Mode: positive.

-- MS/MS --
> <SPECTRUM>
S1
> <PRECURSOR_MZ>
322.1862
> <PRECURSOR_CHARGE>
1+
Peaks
157.050;100 (C7H9O4+)
203.091;38 (C9H15O5+)
125.021;24
149.023;12 (C8H5O3+)
282.006;11
299.993;10
281.033;6
260.092;5
281.982;5
171.102;5 (C9H15O3+)
151.039;5 (C8H7O3+)
263.055;5
179.071;5
158.053;5
299.062;4
279.086;4
249.076;4
299.044;4
277.128;4
287.091;4
305.066;4
256.002;3
139.039;3
185.044;3
193.050;3
213.075;3
259.097;3
171.138;3
Likely formula C14H24O7 ([M+NH4]+, ion C14H28NO7+). Elutes at 27.6 min.

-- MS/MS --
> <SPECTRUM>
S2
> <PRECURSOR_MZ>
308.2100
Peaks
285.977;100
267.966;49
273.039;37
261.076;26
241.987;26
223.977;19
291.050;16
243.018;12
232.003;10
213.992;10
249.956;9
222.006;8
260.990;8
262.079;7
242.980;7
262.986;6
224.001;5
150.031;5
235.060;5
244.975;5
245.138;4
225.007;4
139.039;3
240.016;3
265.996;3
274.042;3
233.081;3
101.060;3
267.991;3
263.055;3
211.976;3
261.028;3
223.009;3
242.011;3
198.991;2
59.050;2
No annotation. Elutes at 27.6 min.

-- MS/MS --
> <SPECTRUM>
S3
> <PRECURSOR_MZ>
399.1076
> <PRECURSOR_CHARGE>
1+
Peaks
219.065;100 (C12H11O4+)
261.076;99 (C14H13O5+)
275.055;97 (C14H11O6+)
399.107;92 (C21H19O8+ precursor)
371.112;85 (C20H19O7+ loss of CO)
199.073;77
248.068;76 (C13H12O5+•)
139.039;72 (C7H7O3+)
257.044;70 (C14H9O5+)
233.081;67 (C13H13O4+)
353.102;60 (C20H17O6+ loss of CH2O2)
381.097;59 (C21H17O7+ loss of H2O)
229.050;59 (C13H9O4+)
125.060;59 (C7H9O2+)
277.071;54 (C14H13O6+)
151.039;45 (C8H7O3+)
247.060;40 (C13H11O5+)
147.065;38 (C6H11O4+)
191.070;36 (C11H11O3+)
363.086;31
129.055;31 (C6H9O3+)
335.091;30 (C20H15O5+ loss of CH2O2 + H2O)
71.086;28 (C5H11+)
243.065;27 (C14H11O4+)
273.076;23 (C15H13O5+)
231.065;22
57.071;22 (C4H9+)
289.070;22 (C15H13O6+)
83.086;21 (C6H11+)
325.107;21 (C19H17O5+ loss of C2H2O3)
85.102;21
235.060;20 (C12H11O5+)
307.097;20 (C19H15O4+ loss of C2H4O4)
111.044;20 (C6H7O2+)
249.075;19 (C13H13O5+)
101.096;18
The ion is C21H19O8+. Elutes at 27.7 min.

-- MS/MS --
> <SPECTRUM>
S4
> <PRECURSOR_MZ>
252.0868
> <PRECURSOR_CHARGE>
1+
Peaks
206.081;100 (C11H12NO3+ loss of CH2O2)
120.057;30 (C8H8O+•)
149.023;29 (C8H5O3+)
152.047;23 (C8H8O3+•)
252.086;22 (C12H14NO5+ precursor)
59.050;13 (C3H7O+)
136.062;10 (C4H10NO4+)
163.075;9 (C10H11O2+ loss of C2H3NO3)
177.055;8 (C10H9O3+ loss of C2H5NO2)
178.099;5
229.029;4
117.091;4
150.027;4
207.085;3
98.985;3
121.061;3
162.104;2
101.060;2
Likely formula C12H13NO5 ([M+H]+, ion C12H14NO5+). Elutes at 27.8 min.

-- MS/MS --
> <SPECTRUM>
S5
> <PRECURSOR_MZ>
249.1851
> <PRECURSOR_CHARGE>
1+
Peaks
161.096;100 (C11H13O+ loss of C5H12O)
176.120;20 (C12H16O+•)
118.078;17 (C9H10+•)
150.068;14 (C9H10O2+•)
160.125;12 (C12H16+•)
249.185;11 (C16H25O2+ precursor)
133.101;4
162.099;3
206.081;3
The ion is C16H25O2+. Elutes at 27.8 min.

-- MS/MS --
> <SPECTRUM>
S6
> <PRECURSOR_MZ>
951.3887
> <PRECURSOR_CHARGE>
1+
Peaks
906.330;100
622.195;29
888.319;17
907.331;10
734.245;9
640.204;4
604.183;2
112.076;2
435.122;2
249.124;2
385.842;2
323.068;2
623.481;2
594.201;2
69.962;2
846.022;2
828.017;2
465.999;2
Unassigned. Elutes at 27.9 min.

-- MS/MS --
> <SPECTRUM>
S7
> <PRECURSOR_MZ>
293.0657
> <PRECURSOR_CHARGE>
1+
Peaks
141.055;100 (C7H9O3+)
247.060;60 (C13H11O5+ loss of CH2O2)
275.055;37 (C14H11O6+ loss of H2O)
155.034;36 (C7H7O4+)
139.039;36 (C7H7O3+)
96.057;35
123.044;22 (C7H7O2+)
219.065;22 (C12H11O4+ loss of C2H2O3)
140.047;17 (C7H8O3+•)
95.050;16 (C6H7O+)
111.044;14 (C6H7O2+)
101.060;14
293.066;13 (C14H13O7+ precursor)
127.039;13 (C6H7O3+)
231.065;12 (C13H11O4+ loss of CH2O3)
234.112;9
203.070;8 (C12H11O3+ loss of C2H2O4)
157.050;8 (C7H9O4+)
191.070;7 (C11H11O3+)
171.029;7 (C7H7O5+)
257.044;7 (C14H9O5+ loss of 2 H2O)
122.036;7
229.050;6 (C13H9O4+ loss of CH2O2 + H2O)
153.018;5 (C7H5O4+)
151.039;5 (C8H7O3+)
125.024;4 (C6H5O3+)
97.065;4 (C6H9O+)
109.029;4
249.076;4
67.055;4
149.023;3
142.058;3
124.052;3
79.055;3
185.060;3
251.139;3
Likely formula C14H12O7 ([M+H]+, ion C14H13O7+). Elutes at 27.9 min.

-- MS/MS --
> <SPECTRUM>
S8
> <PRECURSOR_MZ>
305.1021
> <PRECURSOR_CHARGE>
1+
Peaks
287.091;100 (C16H15O5+ loss of H2O)
203.070;61 (C12H11O3+)
151.075;39 (C9H11O2+)
111.117;21
240.979;16
179.070;10 (C10H11O3+)
258.990;10
259.097;6 (C15H15O4+ loss of CH2O2)
287.057;6
288.095;5
167.070;4 (C9H11O3+)
263.995;4
69.071;4
199.169;4
305.102;3 (C16H17O6+ precursor)
265.071;3
204.074;3
112.121;2
Likely formula C16H16O6 ([M+H]+, ion C16H17O6+). Elutes at 27.9 min.

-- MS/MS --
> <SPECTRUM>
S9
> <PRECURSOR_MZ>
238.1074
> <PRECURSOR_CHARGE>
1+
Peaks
238.107;100 (C12H16NO4+ precursor)
220.097;34 (C12H14NO3+ loss of H2O)
163.075;10 (C10H11O2+ loss of C2H5NO2)
105.034;4 (C7H5O+)
91.055;4 (C7H7+)
59.050;3 (C3H7O+)
221.100;1
177.992;1
193.050;1
89.060;1
87.045;1
95.086;1
149.060;1
219.174;1
The ion is C12H16NO4+. Elutes at 28.0 min.

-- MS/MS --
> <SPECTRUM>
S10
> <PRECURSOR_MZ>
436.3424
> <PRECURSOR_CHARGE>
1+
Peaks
149.023;100 (C8H5O3+)
167.034;25 (C8H7O4+)
71.086;17 (C5H11+)
419.098;9
157.084;6
57.071;5 (C4H9+)
98.985;5
418.122;4
383.076;3
401.087;3
179.070;2
150.027;2
85.077;2
420.099;2
Likely formula C26H42O4 ([M+NH4]+, ion C26H46NO4+). Likely class: Benzene and substituted derivatives. Elutes at 28.1 min.
Chance of each structure for C26H42O4 [M+NH4]+: 0.11 Dinonyl phthalate, CCCCCCCCCOC(=O)c1ccccc1C(=O)OCCCCCCCCC; 0.05 Octyl decyl phthalate, CCCCCCCCCCOC(=O)c1ccccc1C(=O)OCCCCCCCC; 0.04 1-O-heptyl 2-O-undecyl benzene-1,2-dicarboxylate, CCCCCCCCCCCOC(=O)c1ccccc1C(=O)OCCCCCCC; 0.03 bis(2-ethylheptyl) benzene-1,2-dicarboxylate, CCCCCC(CC)COC(=O)c1ccccc1C(=O)OCC(CC)CCCCC; 0.77 not listed

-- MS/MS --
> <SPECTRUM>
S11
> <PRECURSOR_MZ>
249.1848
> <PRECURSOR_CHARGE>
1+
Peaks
161.096;100 (C11H13O+ loss of C5H12O)
176.120;20 (C12H16O+•)
118.078;17 (C9H10+•)
150.068;14 (C9H10O2+•)
160.125;11 (C12H16+•)
249.185;11 (C16H25O2+ precursor)
133.101;4
162.099;2
206.081;2
The ion is C16H25O2+. Elutes at 28.1 min.

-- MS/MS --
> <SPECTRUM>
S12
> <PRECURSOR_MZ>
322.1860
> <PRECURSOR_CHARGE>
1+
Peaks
157.050;100 (C7H9O4+)
203.091;41 (C9H15O5+)
287.091;21
259.097;18
260.091;16
263.055;14
151.039;12 (C8H7O3+)
149.023;11 (C8H5O3+)
235.060;10
125.021;10
305.102;9
299.993;9
279.086;9
139.039;7 (C7H7O3+)
177.055;6 (C10H9O3+)
193.050;6
256.003;6
261.095;6
227.070;5
242.081;5
179.070;5
305.066;5
167.034;5 (C8H7O4+)
275.091;4
185.045;4
243.065;4
299.062;4
205.086;4
303.086;4
281.982;4
257.081;4
281.033;4
233.081;3
237.992;3
122.060;3
191.070;3
Likely formula C14H24O7 ([M+NH4]+, ion C14H28NO7+). Elutes at 28.1 min.

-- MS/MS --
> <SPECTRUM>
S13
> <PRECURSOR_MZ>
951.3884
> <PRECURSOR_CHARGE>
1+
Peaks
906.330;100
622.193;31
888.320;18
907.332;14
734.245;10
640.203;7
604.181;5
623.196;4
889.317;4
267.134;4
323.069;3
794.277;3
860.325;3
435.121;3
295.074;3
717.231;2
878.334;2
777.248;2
No confident match or formula. Elutes at 28.2 min.

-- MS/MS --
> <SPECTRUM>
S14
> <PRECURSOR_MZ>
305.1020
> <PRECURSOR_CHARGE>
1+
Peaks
287.091;100 (C16H15O5+ loss of H2O)
111.117;60
203.070;53 (C12H11O3+)
151.075;34 (C9H11O2+)
259.096;27 (C15H15O4+ loss of CH2O2)
240.979;22
287.056;22
167.070;13 (C9H11O3+)
258.990;12
177.055;11 (C10H9O3+)
179.070;11 (C10H11O3+)
199.169;10
69.071;10 (C5H9+)
227.070;9 (C14H11O3+ loss of C2H6O3)
245.081;8 (C14H13O4+ loss of C2H4O2)
269.081;7 (C16H13O4+ loss of 2 H2O)
259.060;6 (C14H11O5+ loss of C2H6O)
241.086;6 (C15H13O3+ loss of CH2O2 + H2O)
288.095;5
112.120;5
305.102;5 (C16H17O6+ precursor)
263.995;5
151.039;3
231.102;3
245.045;2
265.071;2
204.074;2
Likely formula C16H16O6 ([M+H]+, ion C16H17O6+). Elutes at 28.2 min.

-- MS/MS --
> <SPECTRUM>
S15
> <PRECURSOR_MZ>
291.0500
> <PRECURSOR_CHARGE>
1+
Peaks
291.050;100 (C14H11O7+ precursor)
245.044;66 (C13H9O5+ loss of CH2O2)
263.055;35 (C13H11O6+ loss of CO)
273.039;20 (C14H9O6+ loss of H2O)
273.076;16
193.050;14 (C10H9O4+ loss of C4H2O3)
125.023;12 (C6H5O3+)
153.018;10 (C7H5O4+)
231.101;7
235.060;7 (C12H11O5+ loss of C2O2)
245.080;6
217.086;6
189.091;6
179.070;5
113.060;5
141.055;5
217.050;5 (C12H9O4+ loss of C2H2O3)
153.055;5
261.039;4 (C13H9O6+ loss of CH2O)
89.060;4
189.055;4 (C11H9O3+)
229.050;4 (C13H9O4+ loss of CH2O3)
185.117;4
151.039;4 (C8H7O3+)
109.029;3 (C6H5O2+)
246.048;3
259.060;3
123.044;3 (C7H7O2+)
233.045;3 (C12H9O5+ loss of C2H2O2)
201.055;3 (C12H9O3+ loss of C2H2O4)
273.112;3
247.060;3 (C13H11O5+ loss of CO2)
111.044;3 (C6H7O2+)
139.039;3
260.031;3
274.043;2
Likely formula C14H10O7 ([M+H]+, ion C14H11O7+). Elutes at 28.3 min.

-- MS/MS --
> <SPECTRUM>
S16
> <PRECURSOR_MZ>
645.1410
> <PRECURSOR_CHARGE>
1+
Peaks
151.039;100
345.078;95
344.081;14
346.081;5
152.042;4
No annotation. Elutes at 28.3 min.

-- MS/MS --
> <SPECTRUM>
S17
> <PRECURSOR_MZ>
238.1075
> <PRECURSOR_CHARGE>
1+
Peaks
238.107;100 (C12H16NO4+ precursor)
220.097;37 (C12H14NO3+ loss of H2O)
163.075;15 (C10H11O2+ loss of C2H5NO2)
105.034;5 (C7H5O+)
59.050;5 (C3H7O+)
91.055;5 (C7H7+)
177.992;2
87.045;2 (C4H7O2+)
89.060;1
221.100;1
219.174;1
117.091;1
177.055;1
95.086;1
181.122;1
193.050;1
197.154;1
109.102;1
149.060;1
201.164;1
219.065;1
121.102;1
The ion is C12H16NO4+. Elutes at 28.3 min.

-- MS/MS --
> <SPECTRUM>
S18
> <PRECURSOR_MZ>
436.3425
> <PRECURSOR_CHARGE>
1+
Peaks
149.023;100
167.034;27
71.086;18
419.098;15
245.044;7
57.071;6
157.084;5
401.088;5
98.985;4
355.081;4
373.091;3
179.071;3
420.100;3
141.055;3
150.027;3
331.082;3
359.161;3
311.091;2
No annotation. Elutes at 28.3 min.

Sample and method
Organism or sample type: Aspergillus nidulans
Instrument: Q Exactive
Preparation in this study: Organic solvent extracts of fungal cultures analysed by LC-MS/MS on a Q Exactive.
Strain: FGSC A4
Genotype: rpdA knockdown
Extract: organic solvent extract
Title: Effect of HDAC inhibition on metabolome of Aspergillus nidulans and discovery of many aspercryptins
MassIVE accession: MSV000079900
